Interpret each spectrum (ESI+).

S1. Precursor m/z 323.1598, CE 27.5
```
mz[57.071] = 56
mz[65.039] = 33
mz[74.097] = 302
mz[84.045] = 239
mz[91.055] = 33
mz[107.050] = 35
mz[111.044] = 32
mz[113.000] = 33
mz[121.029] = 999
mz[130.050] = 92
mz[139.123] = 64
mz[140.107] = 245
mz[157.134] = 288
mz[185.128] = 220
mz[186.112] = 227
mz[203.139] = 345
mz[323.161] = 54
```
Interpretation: Ion C16H23N2O5+, likely [M+H]+ of C16H22N2O5; structure open. Estimated probability 0.94.
Fragment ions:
57.071 = C4H9+
74.097 = C4H12N+
84.045 = C4H6NO+
121.029 = C7H5O2+
130.050 = C5H8NO3+
139.123 = C8H15N2+
140.107 = C8H14NO+
157.134 = C8H17N2O+
185.128 = C9H17N2O2+
186.112 = C9H16NO3+
203.139 = C9H19N2O3+
323.161 = C16H23N2O5+ (precursor)
Ranked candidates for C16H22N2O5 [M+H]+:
CCCCNC(=O)CCC(NC(=O)c1ccc(O)cc1)C(=O)O (in silico) (0.07)
CCCCNC(=O)CCC(NC(=O)c1ccccc1O)C(=O)O (in silico) (0.03)
not listed (0.90)

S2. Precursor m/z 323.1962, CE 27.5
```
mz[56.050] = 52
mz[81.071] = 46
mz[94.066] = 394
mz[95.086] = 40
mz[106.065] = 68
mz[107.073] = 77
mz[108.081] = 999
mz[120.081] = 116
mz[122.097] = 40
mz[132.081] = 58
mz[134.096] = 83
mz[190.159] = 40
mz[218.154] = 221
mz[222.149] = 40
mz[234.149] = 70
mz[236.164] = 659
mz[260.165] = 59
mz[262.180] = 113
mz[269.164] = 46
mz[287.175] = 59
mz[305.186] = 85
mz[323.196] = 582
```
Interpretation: Ion C17H27N2O4+, likely [M+H]+ of C17H26N2O4; structure open. Estimated probability 0.83.
Fragment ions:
56.050 = C3H6N+
81.071 = C6H9+
94.066 = C6H8N+
95.086 = C7H11+
106.065 = C7H8N+
108.081 = C7H10N+
120.081 = C8H10N+
122.097 = C8H12N+
132.081 = C9H10N+
134.096 = C9H12N+
190.159 = C13H20N+
218.154 = C14H20NO+
222.149 = C13H20NO2+
234.149 = C14H20NO2+ (loss of C3H7NO2)
236.164 = C14H22NO2+ (loss of C3H5NO2)
260.165 = C16H22NO2+ (loss of CH5NO2)
262.180 = C16H24NO2+ (loss of CH3NO2)
287.175 = C17H23N2O2+ (loss of 2 H2O)
323.196 = C17H27N2O4+ (precursor)
Ranked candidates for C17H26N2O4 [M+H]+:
C=CCOC(C=C)C(NC(C)=O)C1NC(C(=O)O)CC1C=CC (0.08)
CC=CC1CC(C(=O)O)NC1C(NC(C)=O)C1CCC=CCO1 (0.03)
not listed (0.89)

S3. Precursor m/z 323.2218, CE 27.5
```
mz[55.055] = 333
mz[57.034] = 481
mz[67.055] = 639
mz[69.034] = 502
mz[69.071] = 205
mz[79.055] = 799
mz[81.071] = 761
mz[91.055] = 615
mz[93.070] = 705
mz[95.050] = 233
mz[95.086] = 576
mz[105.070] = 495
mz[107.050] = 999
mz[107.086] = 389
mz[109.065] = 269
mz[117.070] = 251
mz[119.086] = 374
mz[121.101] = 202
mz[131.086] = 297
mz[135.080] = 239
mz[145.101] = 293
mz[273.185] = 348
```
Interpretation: Ion formula C19H31O4+; adduct and structure open. Estimated probability 1.00.
Fragment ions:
55.055 = C4H7+
57.034 = C3H5O+
67.055 = C5H7+
69.034 = C4H5O+
69.071 = C5H9+
79.055 = C6H7+
81.071 = C6H9+
91.055 = C7H7+
93.070 = C7H9+
95.050 = C6H7O+
95.086 = C7H11+
105.070 = C8H9+
107.050 = C7H7O+
107.086 = C8H11+
109.065 = C7H9O+
117.070 = C9H9+
119.086 = C9H11+
121.101 = C9H13+
131.086 = C10H11+
135.080 = C9H11O+
145.101 = C11H13+
273.185 = C18H25O2+ (loss of CH6O2)

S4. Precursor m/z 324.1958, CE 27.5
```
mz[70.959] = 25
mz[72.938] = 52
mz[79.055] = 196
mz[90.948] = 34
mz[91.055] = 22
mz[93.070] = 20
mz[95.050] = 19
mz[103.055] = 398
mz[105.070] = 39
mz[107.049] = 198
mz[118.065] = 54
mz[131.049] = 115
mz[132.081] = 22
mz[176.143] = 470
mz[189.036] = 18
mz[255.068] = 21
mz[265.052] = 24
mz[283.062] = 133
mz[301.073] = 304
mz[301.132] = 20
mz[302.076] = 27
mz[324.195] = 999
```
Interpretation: Ion formula C21H26NO2+; adduct and structure open. Estimated probability 0.99.
Fragment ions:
79.055 = C6H7+
91.055 = C7H7+
93.070 = C7H9+
95.050 = C6H7O+
103.055 = C8H7+
105.070 = C8H9+
107.049 = C7H7O+
118.065 = C8H8N+
131.049 = C9H7O+
132.081 = C9H10N+
176.143 = C12H18N+
324.195 = C21H26NO2+ (precursor)

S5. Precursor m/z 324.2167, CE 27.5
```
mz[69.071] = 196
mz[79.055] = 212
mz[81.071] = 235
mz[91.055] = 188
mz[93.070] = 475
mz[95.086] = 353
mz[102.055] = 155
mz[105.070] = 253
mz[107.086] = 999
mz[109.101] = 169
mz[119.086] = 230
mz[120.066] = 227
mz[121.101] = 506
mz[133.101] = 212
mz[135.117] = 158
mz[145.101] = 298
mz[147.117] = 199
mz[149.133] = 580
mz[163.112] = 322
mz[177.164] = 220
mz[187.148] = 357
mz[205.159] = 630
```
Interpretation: Ion formula C18H30NO4+; adduct and structure open. Estimated probability 1.00.
Fragment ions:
69.071 = C5H9+
79.055 = C6H7+
81.071 = C6H9+
91.055 = C7H7+
93.070 = C7H9+
95.086 = C7H11+
102.055 = C4H8NO2+
105.070 = C8H9+
107.086 = C8H11+
109.101 = C8H13+
119.086 = C9H11+
120.066 = C4H10NO3+
121.101 = C9H13+
133.101 = C10H13+
135.117 = C10H15+
145.101 = C11H13+
147.117 = C11H15+
149.133 = C11H17+
163.112 = C11H15O+
177.164 = C13H21+
187.148 = C14H19+
205.159 = C14H21O+

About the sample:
Species named by the depositors: Cucurbita moschata
Acquired on: Q Exactive
Project: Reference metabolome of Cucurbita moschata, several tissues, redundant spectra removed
